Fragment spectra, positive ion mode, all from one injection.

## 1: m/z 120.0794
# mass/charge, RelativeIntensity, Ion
77.0372, 152, C6H5+ (loss of C2H5N)
91.0523, 361, 
92.0563, 44, 
93.0683, 33, 
102.0449, 89, 
103.0531, 1000, C8H7+ (loss of NH3)
104.0569, 72, 
105.0447, 29, 
117.0555, 36, 
118.0646, 122, 
120.0789, 114, C8H10N+ (precursor)
Assignment: Ion formula C8H10N+; adduct and structure open. (p = 1.00). RT = 0.6 min

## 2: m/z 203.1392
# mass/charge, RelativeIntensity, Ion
83.0599, 49, C4H7N2+ (loss of C5H12O3)
84.0808, 57, C5H10N+ (loss of C4H9NO3)
85.0822, 38, 
86.0948, 1000, C5H12N+ (loss of C4H7NO3)
87.0970, 143, 
95.0631, 54, 
102.9302, 34, 
103.0551, 46, C8H7+ (loss of CH12N2O3)
104.0455, 46, 
108.0514, 62, 
112.0815, 38, 
112.1121, 83, C7H14N+ (loss of C2H5NO3)
113.0716, 42, C5H9N2O+ (loss of C4H10O2)
120.0554, 36, 
120.0807, 66, C8H10N+ (loss of CH9NO3)
125.0791, 56, 
131.0611, 51, 
132.1009, 516, C6H14NO2+ (loss of C3H5NO)
132.1285, 40, 
133.1048, 49, 
136.0723, 38, 
145.0842, 51, C7H13O3+ (loss of C2H6N2)
146.0607, 43, 
155.0674, 49, 
163.0790, 66, 
164.1068, 38, 
169.0083, 40, 
183.0603, 40, 
200.1185, 35, 
Assignment: Ion C9H19N2O3+, likely [M+H]+ of C9H18N2O3; structure open. Class: Carboxylic acids and derivatives. (p = 0.91). RT = 0.6 min.
Structure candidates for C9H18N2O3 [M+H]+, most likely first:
Ala-Leu, CC(C)CC(NC(=O)C(C)N)C(=O)O 0.49
Ala-Ile, CCC(C)C(NC(=O)C(C)N)C(=O)O 0.10
something else 0.41

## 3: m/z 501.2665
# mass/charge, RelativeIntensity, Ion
86.0933, 68, 
157.1324, 557, C8H17N2O+
158.1353, 47, 
167.0806, 40, C8H11N2O2+
184.1074, 48, C8H14N3O2+
185.0930, 30, 
185.1282, 275, C9H17N2O2+
186.1317, 27, 
195.0760, 58, C9H11N2O3+
203.1023, 1000, 
204.1060, 86, 
212.1031, 68, 
213.0867, 40, 
228.1346, 58, 
239.1023, 24, 
241.0818, 224, 
242.0856, 26, 
256.1295, 29, 
282.1094, 48, 
282.1451, 38, 
283.0926, 340, C12H15N2O6+
284.0963, 44, 
299.1375, 76, 
299.1716, 118, 
300.1199, 154, 
301.1215, 22, 
317.1463, 170, C12H21N4O6+ (loss of C9H16N2O2)
318.1499, 22, 
441.1999, 72, 
Assignment: Ion C21H37N6O8+, likely [M+H]+ of C21H36N6O8; structure open. Class: Polypeptides. (p = 0.99). RT = 0.7 min.
Structure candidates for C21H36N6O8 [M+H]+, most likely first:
CC(C)CC(NC(=O)C(C)N)C(=O)NC(CC(N)=O)C(=O)N1CCCC1C(=O)NC(CO)C(=O)O (in silico) 0.07
CCC(C)C(NC(=O)C(C)N)C(=O)NC(CC(N)=O)C(=O)N1CCCC1C(=O)NC(CO)C(=O)O (in silico) 0.04
something else 0.89

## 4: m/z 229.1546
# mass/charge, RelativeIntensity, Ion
84.0445, 43, C4H6NO+ (loss of C7H15NO2)
84.0807, 28, 
86.0950, 1000, C5H12N+ (loss of C6H9NO3)
96.0426, 26, 
109.0717, 24, 
110.0717, 98, 
111.0719, 25, 
112.1160, 21, 
113.0714, 25, 
116.0713, 22, 
118.0872, 31, 
125.0710, 47, C6H9N2O+ (loss of C5H12O2)
126.0755, 28, 
129.1038, 35, 
159.0811, 20, 
181.0975, 145, C9H13N2O2+ (loss of C2H8O)
182.0973, 45, 
187.1305, 23, 
229.1535, 177, C11H21N2O3+ (precursor)
Assignment: Ion formula C11H21N2O3+; adduct and structure open. Class: Carboxylic acids and derivatives. Possibly formed in the source. (p = 1.00). RT = 0.7 min

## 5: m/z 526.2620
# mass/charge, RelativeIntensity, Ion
86.0946, 38, 
110.0700, 650, C5H8N3+
111.0722, 38, 
138.0658, 33, 
156.0762, 66, C6H10N3O2+
159.0757, 30, 
166.0602, 39, 
169.0603, 44, C7H9N2O3+
181.1072, 45, 
187.0707, 104, 
201.1231, 50, C9H17N2O3+
209.1029, 169, C9H13N4O2+
223.1552, 29, 
227.1138, 1000, C9H15N4O3+
228.1169, 110, 
234.1238, 22, 
251.1497, 47, 
279.1090, 23, 
308.1729, 26, 
340.1978, 41, 
341.2159, 22, 
391.2085, 91, 
397.2185, 47, C17H29N6O5+ (loss of C5H7NO3)
409.2195, 97, C18H29N6O5+ (loss of C4H7NO3)
410.2211, 26, 
419.2037, 59, C19H27N6O5+ (loss of C3H9NO3)
437.2146, 147, 
438.2169, 29, 
455.2254, 30, 
508.2518, 191, C22H34N7O7+ (loss of H2O)
509.2540, 57, 
526.2618, 400, C22H36N7O8+ (precursor)
Assignment: Ion C22H36N7O8+, likely [M+H]+ of C22H35N7O8; structure open. Class: Polypeptides. (p = 0.95). RT = 0.7 min.
Structure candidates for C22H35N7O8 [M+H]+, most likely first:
CCC(C)C(NC(=O)CNC(=O)C(N)CCC(=O)O)C(=O)NC(Cc1cnc[nH]1)C(=O)NC(C)C(=O)O (in silico) 0.14
CC(C)CC(NC(=O)CNC(=O)C(N)CCC(=O)O)C(=O)NC(Cc1cnc[nH]1)C(=O)NC(C)C(=O)O 0.08
something else 0.78

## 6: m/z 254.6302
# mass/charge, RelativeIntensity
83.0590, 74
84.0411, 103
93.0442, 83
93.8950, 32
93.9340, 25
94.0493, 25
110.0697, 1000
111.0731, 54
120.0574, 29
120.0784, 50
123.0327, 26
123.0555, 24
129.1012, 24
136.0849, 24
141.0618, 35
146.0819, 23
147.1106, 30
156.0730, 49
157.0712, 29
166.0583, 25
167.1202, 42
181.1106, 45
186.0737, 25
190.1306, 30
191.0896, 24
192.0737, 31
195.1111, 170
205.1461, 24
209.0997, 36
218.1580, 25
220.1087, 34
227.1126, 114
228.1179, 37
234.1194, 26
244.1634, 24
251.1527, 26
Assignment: No annotation. RT = 0.7 min

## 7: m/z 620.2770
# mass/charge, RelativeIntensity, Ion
86.0953, 69, C5H12N+
102.0539, 160, C4H8NO2+
130.0489, 89, C5H8NO3+
142.1221, 91, C8H16NO+
148.0598, 412, 
152.1063, 59, C9H14NO+
187.1442, 326, C9H19N2O2+
195.0764, 102, C9H11N2O3+
197.1285, 783, C10H17N2O2+
198.1310, 104, 
203.1026, 238, C8H15N2O4+
213.0871, 328, C9H13N2O4+
215.1395, 305, C10H19N2O3+
231.0979, 562, C9H15N2O5+
232.1013, 63, 
241.0822, 604, C10H13N2O5+
242.0849, 67, 
259.0930, 1000, 
260.0964, 117, 
277.1036, 269, 
326.1716, 498, 
327.1743, 91, 
342.1311, 61, 
344.1816, 144, 
352.1147, 97, C15H18N3O7+
360.1410, 216, C14H22N3O8+
370.1257, 130, C15H20N3O8+
388.1360, 224, C15H22N3O9+
406.1461, 170, C15H24N3O10+
445.2294, 59, 
473.2249, 191, 
489.1826, 72, 
507.1940, 129, 
540.0063, 99, 
602.2678, 71, C25H40N5O12+ (loss of H2O)
620.2778, 250, C25H42N5O13+ (precursor)
Assignment: Ion C25H42N5O13+, likely [M+H]+ of C25H41N5O13; structure open. Class: Polypeptides. (p = 0.99). RT = 0.7 min

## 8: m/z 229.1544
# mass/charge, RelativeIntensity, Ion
84.0792, 22, 
85.0383, 125, C3H5N2O+ (loss of C8H16O2)
86.0948, 95, C5H12N+ (loss of C6H9NO3)
96.0806, 95, C6H10N+ (loss of C5H11NO3)
110.0707, 31, 
113.0331, 90, C4H5N2O2+ (loss of C7H16O)
113.1064, 663, C6H13N2+ (loss of C5H8O3)
114.1085, 38, 
124.0740, 46, C7H10NO+ (loss of C4H11NO2)
141.1012, 1000, C7H13N2O+ (loss of C4H8O2)
142.1035, 71, 
169.0968, 96, C8H13N2O2+ (loss of C3H8O)
211.1061, 133, 
229.1547, 29, C11H21N2O3+ (precursor)
Assignment: Ion C11H21N2O3+, likely [M+H]+ of C11H20N2O3; structure open. Class: Carboxylic acids and derivatives. (p = 0.99). RT = 0.8 min

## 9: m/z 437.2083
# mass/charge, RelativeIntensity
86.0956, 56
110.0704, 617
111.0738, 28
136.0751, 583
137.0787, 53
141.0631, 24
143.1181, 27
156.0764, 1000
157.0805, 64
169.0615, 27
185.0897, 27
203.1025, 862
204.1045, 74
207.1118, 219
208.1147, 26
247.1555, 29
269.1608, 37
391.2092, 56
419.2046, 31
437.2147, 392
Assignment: No confident match or formula. RT = 0.8 min

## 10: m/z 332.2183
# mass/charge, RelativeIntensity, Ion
86.0953, 847, C5H12N+
87.0996, 59, 
102.0524, 31, 
110.0688, 61, 
120.0647, 224, C4H10NO3+
128.1077, 26, 
129.0996, 36, 
130.0494, 154, C5H8NO3+
143.1175, 23, 
156.0770, 26, 
159.0916, 40, 
185.1647, 1000, C10H21N2O+ (loss of C5H9NO4)
186.1683, 115, 
197.1361, 23, 
201.1238, 190, C9H17N2O3+ (loss of C6H13NO2)
213.1598, 118, C11H21N2O2+ (loss of C4H9NO3)
219.1335, 362, C9H19N2O4+ (loss of C6H11NO)
220.1324, 25, 
Assignment: Ion C15H30N3O5+, likely [M+H]+ of C15H29N3O5; structure open. Class: Polypeptides. (p = 0.95). RT = 0.8 min.
Structure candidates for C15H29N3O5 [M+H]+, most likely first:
Ile-Val-Thr, CCC(C)C(N)C(=O)NC(C(=O)NC(C(=O)O)C(C)O)C(C)C 0.26
Leu-Val-Thr, CC(C)CC(N)C(=O)NC(C(=O)NC(C(=O)O)C(C)O)C(C)C 0.21
something else 0.53

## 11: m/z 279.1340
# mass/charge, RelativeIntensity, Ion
91.0528, 212, C7H7+ (loss of C7H12N2O4)
107.0486, 20, 
110.0695, 40, 
114.0523, 31, 
116.0697, 203, C5H10NO2+ (loss of C9H9NO2)
118.0649, 35, C8H8N+ (loss of C6H11NO4)
119.0484, 251, C8H7O+ (loss of C6H12N2O3)
120.0518, 34, 
136.0751, 1000, C8H10NO+ (loss of C6H9NO3)
137.0784, 73, 
Assignment: C14H18N2O4, [M+H]+: tyrosyl-proline or an isomer (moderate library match). NC(Cc1ccc(O)cc1)C(=O)N1CCCC1C(=O)O. Compound class: Organic acids and derivatives > Carboxylic acids and derivatives. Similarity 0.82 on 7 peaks. RT = 0.8 min

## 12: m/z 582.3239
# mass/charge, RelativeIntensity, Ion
84.0791, 47, C5H10N+
129.0650, 52, C5H9N2O2+
129.1013, 1000, C6H13N2O+
130.1041, 62, 
169.1334, 20, 
195.0752, 24, 
212.1030, 47, C9H14N3O3+
215.1389, 715, C10H19N2O3+
216.1425, 77, 
226.1552, 26, 
239.1506, 29, 
240.0984, 69, 
240.1339, 257, C11H18N3O3+
241.1375, 37, 
254.1500, 26, 
333.1570, 24, 
343.2338, 125, 
344.2356, 29, 
350.1829, 22, 
351.1669, 129, C16H23N4O5+
352.1693, 24, 
368.1928, 105, C16H26N5O5+
369.1954, 23, 
465.2453, 113, 
466.2488, 35, 
483.2556, 30, 
536.3174, 24, 
564.3134, 38, 
565.3039, 36, 
582.3239, 969, C26H44N7O8+ (precursor)
Assignment: Ion C26H44N7O8+, likely [M+H]+ of C26H43N7O8; structure open. Class: Polypeptides. (p = 0.97). RT = 0.8 min

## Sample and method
Sample origin: Staphylococcus aureus
Instrument: impact
Time: 3.00 h
Strain: D592
Medium: CA-MHB
Method: positive polarity, MS2
Study: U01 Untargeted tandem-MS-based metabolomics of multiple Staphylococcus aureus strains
